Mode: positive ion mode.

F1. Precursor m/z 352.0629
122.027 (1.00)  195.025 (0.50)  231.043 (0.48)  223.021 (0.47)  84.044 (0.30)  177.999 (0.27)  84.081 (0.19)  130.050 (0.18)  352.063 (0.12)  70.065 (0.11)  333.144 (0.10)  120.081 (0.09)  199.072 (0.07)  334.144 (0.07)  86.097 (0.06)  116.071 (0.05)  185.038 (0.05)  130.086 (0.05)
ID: The ion is C11H18N3O6S2+. Class: Carboxylic acids and derivatives. Elutes at 0.5 min.
Candidates, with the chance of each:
NC(CCC(=O)NC(CSSCC(N)C(=O)O)C(=O)O)C(=O)O as [M+H-H2O]+: 18%
NC(CCC(=O)NC1CSSCC(C(=O)O)NC1=O)C(=O)O as [M+H]+: 8%
none of these: 74%
Fragment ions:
m/z 352.063 C11H18N3O6S2+ precursor
m/z 231.043 C8H11N2O4S+
m/z 223.021 C6H11N2O3S2+
m/z 199.072 C8H11N2O4+
m/z 195.025 C5H11N2O2S2+
m/z 185.038 C7H9N2O2S+
m/z 177.999 C5H8NO2S2+
m/z 130.086 C6H12NO2+
m/z 130.050 C5H8NO3+
m/z 122.027 C3H8NO2S+
m/z 120.081 C8H10N+
m/z 116.071 C5H10NO2+
m/z 86.097 C5H12N+
m/z 84.081 C5H10N+
m/z 84.044 C4H6NO+
m/z 70.065 C4H8N+

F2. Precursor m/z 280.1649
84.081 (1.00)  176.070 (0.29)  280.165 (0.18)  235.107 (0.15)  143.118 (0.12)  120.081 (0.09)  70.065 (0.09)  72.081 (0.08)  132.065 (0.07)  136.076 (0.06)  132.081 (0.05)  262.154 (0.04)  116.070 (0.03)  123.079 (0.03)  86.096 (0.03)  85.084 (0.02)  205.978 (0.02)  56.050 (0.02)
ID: The ion is C14H22N3O3+. Elutes at 0.5 min.
Fragment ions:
m/z 280.165 C14H22N3O3+ precursor
m/z 235.107 C12H15N2O3+ loss of C2H7N
m/z 176.070 C10H10NO2+
m/z 143.118 C7H15N2O+
m/z 136.076 C8H10NO+
m/z 132.081 C9H10N+
m/z 132.065 C5H10NO3+
m/z 120.081 C8H10N+
m/z 84.081 C5H10N+
m/z 72.081 C4H10N+
m/z 70.065 C4H8N+

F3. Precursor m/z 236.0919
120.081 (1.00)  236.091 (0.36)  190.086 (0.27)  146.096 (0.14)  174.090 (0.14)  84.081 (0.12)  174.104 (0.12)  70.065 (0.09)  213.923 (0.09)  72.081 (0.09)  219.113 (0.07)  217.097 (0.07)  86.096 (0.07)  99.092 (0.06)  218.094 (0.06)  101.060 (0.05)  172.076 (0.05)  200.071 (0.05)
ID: Ion formula probably C12H14NO4+. Elutes at 0.5 min.
Fragment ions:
m/z 236.091 C12H14NO4+ precursor
m/z 200.071 C12H10NO2+ loss of 2 H2O
m/z 190.086 C11H12NO2+ loss of CH2O2
m/z 172.076 C11H10NO+ loss of CH2O2 + H2O
m/z 146.096 C10H12N+ loss of C2H2O4
m/z 120.081 C8H10N+
m/z 101.060 C5H9O2+
m/z 84.081 C5H10N+
m/z 72.081 C4H10N+
m/z 70.065 C4H8N+

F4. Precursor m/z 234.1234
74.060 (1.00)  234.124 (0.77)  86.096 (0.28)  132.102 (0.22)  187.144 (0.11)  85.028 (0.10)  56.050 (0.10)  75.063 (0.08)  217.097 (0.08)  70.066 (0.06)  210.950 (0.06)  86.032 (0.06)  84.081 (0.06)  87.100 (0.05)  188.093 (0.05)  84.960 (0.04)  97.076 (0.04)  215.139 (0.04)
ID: Ion formula probably C12H16N3O2+. Elutes at 0.6 min.
Fragment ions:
m/z 234.124 C12H16N3O2+ precursor
m/z 217.097 C12H13N2O2+ loss of NH3
m/z 97.076 C5H9N2+
m/z 86.096 C5H12N+
m/z 85.028 C4H5O2+
m/z 84.081 C5H10N+
m/z 74.060 C3H8NO+
m/z 70.066 C4H8N+
m/z 56.050 C3H6N+

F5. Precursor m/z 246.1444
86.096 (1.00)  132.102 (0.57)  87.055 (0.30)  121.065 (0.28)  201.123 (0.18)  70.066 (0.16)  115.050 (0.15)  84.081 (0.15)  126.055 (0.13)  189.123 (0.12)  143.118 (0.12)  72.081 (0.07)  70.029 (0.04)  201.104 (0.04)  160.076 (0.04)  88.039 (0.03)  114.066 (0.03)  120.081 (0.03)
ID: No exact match. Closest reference: H-Gly-Gly-Pro-OH, NCC(=O)NCC(=O)N1CCCC1C(=O)O ([M+H]+ 230.1135), shifted by +16.0313 (+CH4). So [M+H]+ of C10H19N3O4. The link is tentative. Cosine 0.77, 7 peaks. Elutes at 0.7 min.
Fragment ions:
m/z 201.123 C9H17N2O3+ loss of CH3NO
m/z 189.123 C8H17N2O3+ loss of C2H3NO
m/z 143.118 C7H15N2O+
m/z 132.102 C6H14NO2+
m/z 115.050 C4H7N2O2+
m/z 87.055 C3H7N2O+
m/z 86.096 C5H12N+
m/z 84.081 C5H10N+
m/z 70.066 C4H8N+

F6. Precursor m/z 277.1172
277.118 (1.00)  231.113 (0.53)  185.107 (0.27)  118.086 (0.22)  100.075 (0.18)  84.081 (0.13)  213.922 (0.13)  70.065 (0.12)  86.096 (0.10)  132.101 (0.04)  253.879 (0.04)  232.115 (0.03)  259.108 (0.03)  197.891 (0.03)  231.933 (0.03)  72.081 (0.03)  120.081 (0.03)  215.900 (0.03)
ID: C14H17N2O4+ fits the precursor and fragments; [M+H]+ of C14H16N2O4. Structure not assigned. Elutes at 0.7 min.
Fragment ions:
m/z 277.118 C14H17N2O4+ precursor
m/z 259.108 C14H15N2O3+ loss of H2O
m/z 231.113 C13H15N2O2+ loss of CH2O2
m/z 185.107 C12H13N2+ loss of C2H4O4
m/z 120.081 C8H10N+
m/z 118.086 C5H12NO2+
m/z 100.075 C5H10NO+
m/z 86.096 C5H12N+
m/z 84.081 C5H10N+
m/z 72.081 C4H10N+
m/z 70.065 C4H8N+

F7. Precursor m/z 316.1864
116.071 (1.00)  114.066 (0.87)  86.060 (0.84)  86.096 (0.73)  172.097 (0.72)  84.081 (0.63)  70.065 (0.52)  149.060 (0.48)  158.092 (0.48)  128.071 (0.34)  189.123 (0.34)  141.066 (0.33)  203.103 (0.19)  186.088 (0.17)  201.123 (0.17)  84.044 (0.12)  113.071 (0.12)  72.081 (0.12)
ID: Ion C14H26N3O5+, likely [M+H]+ of C14H25N3O5; structure open. Elutes at 0.7 min.
Candidates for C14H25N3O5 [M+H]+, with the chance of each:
Leu-Ser-Pro, CC(C)CC(N)C(=O)NC(CO)C(=O)N1CCCC1C(=O)O: 10%
Ser-Leu-Pro, CC(C)CC(NC(=O)C(N)CO)C(=O)N1CCCC1C(=O)O: 3%
Ser-Ile-Pro, CCC(C)C(NC(=O)C(N)CO)C(=O)N1CCCC1C(=O)O: 3%
none of these: 84%
Fragment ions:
m/z 203.103 C8H15N2O4+
m/z 201.123 C9H17N2O3+
m/z 189.123 C8H17N2O3+
m/z 186.088 C7H12N3O3+
m/z 172.097 C8H14NO3+
m/z 158.092 C6H12N3O2+
m/z 149.060 C9H9O2+
m/z 141.066 C6H9N2O2+
m/z 128.071 C6H10NO2+
m/z 116.071 C5H10NO2+
m/z 114.066 C4H8N3O+
m/z 113.071 C5H9N2O+
m/z 86.096 C5H12N+
m/z 86.060 C4H8NO+
m/z 84.081 C5H10N+
m/z 84.044 C4H6NO+
m/z 72.081 C4H10N+
m/z 70.065 C4H8N+

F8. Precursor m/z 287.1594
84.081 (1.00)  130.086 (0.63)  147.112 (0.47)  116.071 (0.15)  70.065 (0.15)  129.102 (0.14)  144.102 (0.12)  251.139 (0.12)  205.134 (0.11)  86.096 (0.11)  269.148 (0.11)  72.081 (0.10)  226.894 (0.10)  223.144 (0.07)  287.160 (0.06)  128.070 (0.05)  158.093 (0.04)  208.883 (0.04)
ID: Ion formula probably C13H23N2O5+. Elutes at 0.7 min.
Fragment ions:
m/z 287.160 C13H23N2O5+ precursor
m/z 269.148 C13H21N2O4+ loss of H2O
m/z 251.139 C13H19N2O3+ loss of 2 H2O
m/z 223.144 C12H19N2O2+ loss of CH2O2 + H2O
m/z 205.134 C12H17N2O+ loss of CH6O4
m/z 147.112 C6H15N2O2+
m/z 144.102 C7H14NO2+
m/z 130.086 C6H12NO2+
m/z 129.102 C6H13N2O+
m/z 128.070 C6H10NO2+
m/z 116.071 C5H10NO2+
m/z 86.096 C5H12N+
m/z 84.081 C5H10N+
m/z 72.081 C4H10N+
m/z 70.065 C4H8N+

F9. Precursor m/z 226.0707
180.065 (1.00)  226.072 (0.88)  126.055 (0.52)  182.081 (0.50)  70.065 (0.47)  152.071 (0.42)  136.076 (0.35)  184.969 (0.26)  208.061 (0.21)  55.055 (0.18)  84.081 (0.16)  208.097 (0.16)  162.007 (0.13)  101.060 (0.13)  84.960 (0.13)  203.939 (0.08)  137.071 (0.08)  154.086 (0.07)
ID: The ion is C10H12NO5+. Elutes at 0.7 min.
Fragment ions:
m/z 226.072 C10H12NO5+ precursor
m/z 208.061 C10H10NO4+ loss of H2O
m/z 182.081 C9H12NO3+ loss of CO2
m/z 180.065 C9H10NO3+ loss of CH2O2
m/z 154.086 C8H12NO2+ loss of C2O3
m/z 152.071 C8H10NO2+ loss of C2H2O3
m/z 136.076 C8H10NO+ loss of C2H2O4
m/z 126.055 C6H8NO2+
m/z 101.060 C5H9O2+
m/z 70.065 C4H8N+
m/z 55.055 C4H7+

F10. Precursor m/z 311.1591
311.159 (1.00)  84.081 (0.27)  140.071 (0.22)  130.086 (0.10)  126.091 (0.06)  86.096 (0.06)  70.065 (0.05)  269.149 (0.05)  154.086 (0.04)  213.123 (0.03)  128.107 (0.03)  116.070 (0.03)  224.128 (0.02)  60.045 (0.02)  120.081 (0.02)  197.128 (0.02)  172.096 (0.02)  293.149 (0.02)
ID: Ion C15H23N2O5+, likely [M+H]+ of C15H22N2O5; structure open. Class: Carboxylic acids and derivatives. Elutes at 1.0 min.
Candidates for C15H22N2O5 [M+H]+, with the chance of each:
COc1cn(CCCCC(NC(C)=O)C(=O)O)c(C)cc1=O (in silico): 7%
CCc1c(O)c(=O)ccn1CCCCC(NC(C)=O)C(=O)O (in silico): 3%
none of these: 90%
Fragment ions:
m/z 311.159 C15H23N2O5+ precursor
m/z 293.149 C15H21N2O4+ loss of H2O
m/z 269.149 C13H21N2O4+ loss of C2H2O
m/z 224.128 C12H18NO3+ loss of C3H5NO2
m/z 213.123 C10H17N2O3+ loss of C5H6O2
m/z 197.128 C10H17N2O2+
m/z 172.096 C8H14NO3+
m/z 154.086 C8H12NO2+
m/z 140.071 C7H10NO2+
m/z 130.086 C6H12NO2+
m/z 128.107 C7H14NO+
m/z 126.091 C7H12NO+
m/z 120.081 C8H10N+
m/z 116.070 C5H10NO2+
m/z 86.096 C5H12N+
m/z 84.081 C5H10N+
m/z 70.065 C4H8N+
m/z 60.045 C2H6NO+

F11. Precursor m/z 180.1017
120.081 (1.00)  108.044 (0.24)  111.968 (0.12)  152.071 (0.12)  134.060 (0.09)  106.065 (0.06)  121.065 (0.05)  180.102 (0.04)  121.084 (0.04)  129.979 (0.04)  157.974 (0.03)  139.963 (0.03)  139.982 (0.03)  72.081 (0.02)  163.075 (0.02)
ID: Ion C10H14NO2+, likely [M+H]+ of C10H13NO2; structure open. Elutes at 1.2 min.
Fragment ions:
m/z 180.102 C10H14NO2+ precursor
m/z 152.071 C8H10NO2+ loss of C2H4
m/z 134.060 C8H8NO+ loss of C2H6O
m/z 121.065 C8H9O+ loss of C2H5NO
m/z 120.081 C8H10N+ loss of C2H4O2
m/z 108.044 C6H6NO+ loss of C4H8O
m/z 106.065 C7H8N+ loss of C3H6O2

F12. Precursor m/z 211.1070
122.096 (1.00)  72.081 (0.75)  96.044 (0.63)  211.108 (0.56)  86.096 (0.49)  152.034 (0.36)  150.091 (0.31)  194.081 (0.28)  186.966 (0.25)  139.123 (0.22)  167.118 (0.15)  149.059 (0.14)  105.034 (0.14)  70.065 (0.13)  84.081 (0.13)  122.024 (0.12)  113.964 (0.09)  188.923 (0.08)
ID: Ion C10H15N2O3+, likely [M+H]+ of C10H14N2O3; structure open. Elutes at 1.2 min.
Candidates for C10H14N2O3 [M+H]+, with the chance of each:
NCCCCn1c(C=O)ccc1C(=O)O (in silico): 12%
none of these: 88%
Fragment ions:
m/z 211.108 C10H15N2O3+ precursor
m/z 194.081 C10H12NO3+ loss of NH3
m/z 167.118 C9H15N2O+ loss of CO2
m/z 152.034 C7H6NO3+ loss of C3H9N
m/z 150.091 C9H12NO+ loss of CH3NO2
m/z 149.059 C9H9O2+ loss of CH6N2O
m/z 139.123 C8H15N2+ loss of C2O3
m/z 122.096 C8H12N+ loss of C2H3NO3
m/z 122.024 C6H4NO2+ loss of C4H11NO
m/z 105.034 C7H5O+
m/z 96.044 C5H6NO+
m/z 86.096 C5H12N+
m/z 84.081 C5H10N+
m/z 72.081 C4H10N+
m/z 70.065 C4H8N+

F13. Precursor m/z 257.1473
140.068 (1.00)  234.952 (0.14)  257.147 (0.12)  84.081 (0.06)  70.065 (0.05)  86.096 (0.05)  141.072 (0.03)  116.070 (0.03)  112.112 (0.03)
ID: The ion is C10H22N2NaO4+. Class: Carboxylic acids and derivatives. Elutes at 1.4 min.
Fragment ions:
m/z 257.147 C10H22N2NaO4+ precursor
m/z 140.068 C5H11NNaO2+
m/z 86.096 C5H12N+
m/z 84.081 C5H10N+
m/z 70.065 C4H8N+

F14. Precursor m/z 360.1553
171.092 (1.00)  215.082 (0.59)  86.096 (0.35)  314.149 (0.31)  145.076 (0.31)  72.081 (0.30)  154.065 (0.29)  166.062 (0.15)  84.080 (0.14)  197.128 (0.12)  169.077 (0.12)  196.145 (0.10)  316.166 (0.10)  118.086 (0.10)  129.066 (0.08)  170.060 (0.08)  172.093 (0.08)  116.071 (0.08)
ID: Ion C18H22N3O5+, likely [M+H]+ of C18H21N3O5; structure open. Elutes at 1.5 min.
Candidates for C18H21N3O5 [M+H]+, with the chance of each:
CC(C)C(NC(=O)C1Cc2c([nH]c3ccccc23)C(C(=O)O)N1)C(=O)O (in silico): 10%
none of these: 90%
Fragment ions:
m/z 316.166 C17H22N3O3+ loss of CO2
m/z 314.149 C17H20N3O3+ loss of CH2O2
m/z 215.082 C12H11N2O2+
m/z 197.128 C10H17N2O2+
m/z 196.145 C10H18N3O+
m/z 171.092 C11H11N2+
m/z 170.060 C11H8NO+
m/z 166.062 C7H8N3O2+
m/z 154.065 C11H8N+
m/z 145.076 C9H9N2+
m/z 129.066 C5H9N2O2+
m/z 118.086 C5H12NO2+
m/z 116.071 C5H10NO2+
m/z 86.096 C5H12N+
m/z 84.080 C5H10N+
m/z 72.081 C4H10N+

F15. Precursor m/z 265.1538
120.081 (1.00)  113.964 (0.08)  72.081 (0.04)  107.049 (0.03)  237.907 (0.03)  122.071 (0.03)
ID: Phenylalanylvaline, C14H20N2O3, [M+H]+, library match (level 2). SMILES C(=O)(NC(C(=O)O)C(C)C)C(N)Cc1ccccc1. (Organic acids and derivatives / Carboxylic acids and derivatives). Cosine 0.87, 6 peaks. Elutes at 1.5 min.
Fragment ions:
m/z 120.081 C8H10N+ phenylalanine immonium
m/z 72.081 C4H10N+ valine immonium

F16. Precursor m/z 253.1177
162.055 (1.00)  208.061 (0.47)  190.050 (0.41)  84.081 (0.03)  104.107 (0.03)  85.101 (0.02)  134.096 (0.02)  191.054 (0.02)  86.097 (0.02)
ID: Ion C12H17N2O4+, likely [M+NH4]+ of C12H13NO4; structure open. Elutes at 1.6 min.
Fragment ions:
m/z 208.061 C10H10NO4+ loss of C2H7N
m/z 190.050 C10H8NO3+ loss of C2H9NO
m/z 162.055 C9H8NO2+ loss of C3H9NO2

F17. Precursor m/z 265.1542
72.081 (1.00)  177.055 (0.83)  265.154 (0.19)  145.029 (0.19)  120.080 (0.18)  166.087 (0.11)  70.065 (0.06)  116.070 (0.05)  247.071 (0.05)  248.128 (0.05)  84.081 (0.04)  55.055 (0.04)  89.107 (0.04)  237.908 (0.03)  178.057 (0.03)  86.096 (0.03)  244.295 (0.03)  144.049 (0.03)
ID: The ion is C14H21N2O3+. Class: Cinnamic acids and derivatives. Elutes at 1.9 min.
Fragment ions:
m/z 265.154 C14H21N2O3+ precursor
m/z 248.128 C14H18NO3+ loss of NH3
m/z 177.055 C10H9O3+ loss of C4H12N2
m/z 166.087 C9H12NO2+ loss of C5H9NO
m/z 145.029 C9H5O2+
m/z 120.080 C8H10N+
m/z 116.070 C5H10NO2+
m/z 72.081 C4H10N+
m/z 70.065 C4H8N+

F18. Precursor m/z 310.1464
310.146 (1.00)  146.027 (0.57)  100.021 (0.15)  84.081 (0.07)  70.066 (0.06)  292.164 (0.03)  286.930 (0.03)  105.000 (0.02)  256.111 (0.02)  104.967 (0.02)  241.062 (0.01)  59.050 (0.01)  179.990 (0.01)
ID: Level 4: C16H23NO3S | [M+H]+. Elutes at 1.9 min.
Fragment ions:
m/z 310.146 C16H24NO3S+ precursor
m/z 146.027 C5H8NO2S+
m/z 105.000 C3H5O2S+
m/z 100.021 C4H6NS+
m/z 84.081 C5H10N+
m/z 70.066 C4H8N+

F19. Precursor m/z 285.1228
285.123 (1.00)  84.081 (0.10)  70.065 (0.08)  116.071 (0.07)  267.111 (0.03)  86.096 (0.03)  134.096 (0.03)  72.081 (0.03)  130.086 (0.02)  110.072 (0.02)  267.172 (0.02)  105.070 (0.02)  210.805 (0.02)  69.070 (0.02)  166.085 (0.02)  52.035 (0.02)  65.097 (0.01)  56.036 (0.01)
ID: Ion formula probably C16H17N2O3+. Another ion of the same compound would help confirm this. Elutes at 2.1 min.
Fragment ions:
m/z 285.123 C16H17N2O3+ precursor
m/z 166.085 C9H12NO2+
m/z 134.096 C9H12N+
m/z 130.086 C6H12NO2+
m/z 116.071 C5H10NO2+
m/z 105.070 C8H9+
m/z 84.081 C5H10N+
m/z 72.081 C4H10N+
m/z 70.065 C4H8N+
m/z 69.070 C5H9+

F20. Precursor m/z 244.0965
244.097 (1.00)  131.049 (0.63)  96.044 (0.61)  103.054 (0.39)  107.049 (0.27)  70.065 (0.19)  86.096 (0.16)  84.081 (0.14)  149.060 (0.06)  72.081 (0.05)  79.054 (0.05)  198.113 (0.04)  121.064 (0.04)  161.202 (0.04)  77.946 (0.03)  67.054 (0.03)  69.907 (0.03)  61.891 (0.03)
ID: The ion is C14H14NO3+. Elutes at 2.2 min.
Candidates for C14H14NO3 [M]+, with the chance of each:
2-(3-hydroxypyridin-1-ium-1-yl)-3-phenylpropanoate, O=C(O)C(Cc1ccccc1)[n+]1cccc(O)c1: 30%
none of these: 70%
Fragment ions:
m/z 244.097 C14H14NO3+ precursor
m/z 149.060 C9H9O2+ loss of C5H5NO
m/z 131.049 C9H7O+
m/z 121.064 C8H9O+
m/z 107.049 C7H7O+
m/z 103.054 C8H7+
m/z 96.044 C5H6NO+
m/z 79.054 C6H7+
m/z 70.065 C4H8N+
m/z 67.054 C5H7+

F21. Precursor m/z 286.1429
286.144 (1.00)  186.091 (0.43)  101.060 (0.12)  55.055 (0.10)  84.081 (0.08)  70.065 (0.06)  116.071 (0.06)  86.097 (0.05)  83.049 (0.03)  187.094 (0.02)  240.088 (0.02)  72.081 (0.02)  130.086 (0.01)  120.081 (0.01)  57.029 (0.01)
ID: The ion is C17H20NO3+. Elutes at 2.2 min.
Fragment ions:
m/z 286.144 C17H20NO3+ precursor
m/z 186.091 C12H12NO+
m/z 116.071 C5H10NO2+
m/z 101.060 C5H9O2+
m/z 86.097 C5H12N+
m/z 84.081 C5H10N+
m/z 83.049 C5H7O+
m/z 70.065 C4H8N+
m/z 55.055 C4H7+

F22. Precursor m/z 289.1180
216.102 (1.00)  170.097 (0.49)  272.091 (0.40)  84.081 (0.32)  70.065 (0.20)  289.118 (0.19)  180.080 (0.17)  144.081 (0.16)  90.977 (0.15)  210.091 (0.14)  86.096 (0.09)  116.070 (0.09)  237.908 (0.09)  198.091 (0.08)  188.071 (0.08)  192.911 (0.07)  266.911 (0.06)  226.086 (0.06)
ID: The ion is C15H17N2O4+. Class: Harmala alkaloids. Elutes at 2.3 min.
Fragment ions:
m/z 289.118 C15H17N2O4+ precursor
m/z 272.091 C15H14NO4+ loss of NH3
m/z 226.086 C14H12NO2+ loss of CH5NO2
m/z 216.102 C13H14NO2+ loss of C2H3NO2
m/z 210.091 C14H12NO+ loss of CH5NO3
m/z 198.091 C13H12NO+ loss of C2H5NO3
m/z 188.071 C11H10NO2+
m/z 180.080 C13H10N+
m/z 170.097 C12H12N+
m/z 144.081 C10H10N+
m/z 116.070 C5H10NO2+
m/z 86.096 C5H12N+
m/z 84.081 C5H10N+
m/z 70.065 C4H8N+

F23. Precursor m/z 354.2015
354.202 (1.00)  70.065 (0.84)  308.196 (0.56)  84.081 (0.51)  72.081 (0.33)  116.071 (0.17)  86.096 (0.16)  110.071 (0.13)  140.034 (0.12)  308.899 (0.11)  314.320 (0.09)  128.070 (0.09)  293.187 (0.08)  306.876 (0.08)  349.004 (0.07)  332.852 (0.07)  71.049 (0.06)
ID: Formula only (level 4): C17H27N3O5, [M+H]+. Elutes at 2.3 min.
Fragment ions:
m/z 354.202 C17H28N3O5+ precursor
m/z 308.196 C16H26N3O3+ loss of CH2O2
m/z 293.187 C16H25N2O3+ loss of CH3NO2
m/z 140.034 C6H6NO3+
m/z 128.070 C6H10NO2+
m/z 116.071 C5H10NO2+
m/z 110.071 C5H8N3+
m/z 86.096 C5H12N+
m/z 84.081 C5H10N+
m/z 72.081 C4H10N+
m/z 71.049 C4H7O+
m/z 70.065 C4H8N+

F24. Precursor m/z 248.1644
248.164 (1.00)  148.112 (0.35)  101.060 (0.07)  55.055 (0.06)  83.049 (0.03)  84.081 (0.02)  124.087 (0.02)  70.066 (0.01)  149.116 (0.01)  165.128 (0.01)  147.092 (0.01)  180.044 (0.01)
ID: The ion is C15H22NO2+. Elutes at 2.4 min.
Fragment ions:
m/z 248.164 C15H22NO2+ precursor
m/z 148.112 C10H14N+
m/z 101.060 C5H9O2+
m/z 84.081 C5H10N+
m/z 83.049 C5H7O+
m/z 55.055 C4H7+

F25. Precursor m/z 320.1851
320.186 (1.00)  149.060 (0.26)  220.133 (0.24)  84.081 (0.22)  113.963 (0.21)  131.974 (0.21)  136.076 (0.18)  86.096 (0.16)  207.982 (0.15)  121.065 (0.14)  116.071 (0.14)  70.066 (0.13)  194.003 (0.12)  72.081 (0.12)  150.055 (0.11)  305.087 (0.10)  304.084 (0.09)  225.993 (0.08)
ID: Ion C18H26NO4+, likely [M+H]+ of C18H25NO4; structure open. Elutes at 2.6 min.
Candidates, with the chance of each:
Propanidid, CCCOC(=O)Cc1ccc(OCC(=O)N(CC)CC)c(OC)c1 as [M+H-H2O]+: 10%
Cc1ccc2c(c1CC1CCCN1C(=O)OC(C)(C)C)OCO2 as [M+H]+: 5%
Cc1ccc2c(c1)OC(C1CCCN1C(=O)OC(C)(C)C)CO2 as [M+H]+: 5%
none of these: 80%
Fragment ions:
m/z 320.186 C18H26NO4+ precursor
m/z 220.133 C13H18NO2+
m/z 150.055 C8H8NO2+
m/z 149.060 C9H9O2+
m/z 136.076 C8H10NO+
m/z 121.065 C8H9O+
m/z 116.071 C5H10NO2+
m/z 86.096 C5H12N+
m/z 84.081 C5H10N+
m/z 72.081 C4H10N+
m/z 70.066 C4H8N+

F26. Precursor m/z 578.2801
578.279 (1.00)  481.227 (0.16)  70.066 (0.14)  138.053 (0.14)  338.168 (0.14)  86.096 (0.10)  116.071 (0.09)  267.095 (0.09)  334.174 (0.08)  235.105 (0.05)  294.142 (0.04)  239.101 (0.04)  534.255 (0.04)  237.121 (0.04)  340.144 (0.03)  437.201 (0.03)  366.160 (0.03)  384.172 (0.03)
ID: Ion C25H41N5NaO9+, likely [M+Na]+ of C25H41N5O9; structure open. Elutes at 2.7 min.
Fragment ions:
m/z 578.279 C25H41N5NaO9+ precursor
m/z 340.144 C8H23N5NaO8+
m/z 334.174 C15H25N3NaO4+
m/z 267.095 C10H16N2NaO5+
m/z 237.121 C10H18N2NaO3+
m/z 235.105 C10H16N2NaO3+
m/z 138.053 C5H9NNaO2+
m/z 116.071 C5H10NO2+
m/z 86.096 C5H12N+
m/z 70.066 C4H8N+

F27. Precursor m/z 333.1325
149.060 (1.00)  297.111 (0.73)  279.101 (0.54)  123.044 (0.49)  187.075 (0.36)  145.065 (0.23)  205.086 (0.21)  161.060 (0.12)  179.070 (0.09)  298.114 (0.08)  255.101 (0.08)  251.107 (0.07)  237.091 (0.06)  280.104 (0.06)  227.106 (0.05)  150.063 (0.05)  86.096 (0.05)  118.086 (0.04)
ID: The ion is C18H21O6+. Elutes at 2.7 min.
Fragment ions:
m/z 297.111 C18H17O4+ loss of 2 H2O
m/z 279.101 C18H15O3+ loss of 3 H2O
m/z 255.101 C16H15O3+ loss of C2H6O3
m/z 251.107 C17H15O2+ loss of CH6O4
m/z 237.091 C16H13O2+ loss of C2H8O4
m/z 227.106 C15H15O2+
m/z 205.086 C12H13O3+
m/z 187.075 C12H11O2+
m/z 179.070 C10H11O3+
m/z 161.060 C10H9O2+
m/z 149.060 C9H9O2+
m/z 145.065 C10H9O+
m/z 123.044 C7H7O2+

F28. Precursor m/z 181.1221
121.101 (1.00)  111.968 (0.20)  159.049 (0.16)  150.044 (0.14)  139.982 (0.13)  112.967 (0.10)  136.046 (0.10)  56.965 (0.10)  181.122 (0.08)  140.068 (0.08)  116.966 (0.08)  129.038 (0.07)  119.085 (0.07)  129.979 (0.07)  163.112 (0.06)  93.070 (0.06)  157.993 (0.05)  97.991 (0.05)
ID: The ion is C11H17O2+. Elutes at 2.7 min.
Fragment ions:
m/z 181.122 C11H17O2+ precursor
m/z 163.112 C11H15O+ loss of H2O
m/z 121.101 C9H13+ loss of C2H4O2
m/z 119.085 C9H11+ loss of C2H6O2
m/z 93.070 C7H9+ loss of C4H8O2

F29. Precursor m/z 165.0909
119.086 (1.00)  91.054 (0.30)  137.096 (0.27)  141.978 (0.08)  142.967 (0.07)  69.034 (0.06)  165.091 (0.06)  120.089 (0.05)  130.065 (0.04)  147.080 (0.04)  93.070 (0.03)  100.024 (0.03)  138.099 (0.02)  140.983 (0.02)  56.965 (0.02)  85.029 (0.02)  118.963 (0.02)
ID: The ion is C10H13O2+. Elutes at 2.7 min.
Fragment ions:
m/z 165.091 C10H13O2+ precursor
m/z 147.080 C10H11O+ loss of H2O
m/z 137.096 C9H13O+ loss of CO
m/z 119.086 C9H11+ loss of CH2O2
m/z 91.054 C7H7+ loss of C3H6O2
m/z 69.034 C4H5O+ loss of C6H8O

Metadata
Organism or sample type: Mus musculus
Acquired on: Q Exactive
Preparation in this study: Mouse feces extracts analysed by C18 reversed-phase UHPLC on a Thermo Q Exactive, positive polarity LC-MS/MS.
This injection: material: feces; medium: normal chow diet; genotype: wild type
Project: SEED - Fpr1
Keywords: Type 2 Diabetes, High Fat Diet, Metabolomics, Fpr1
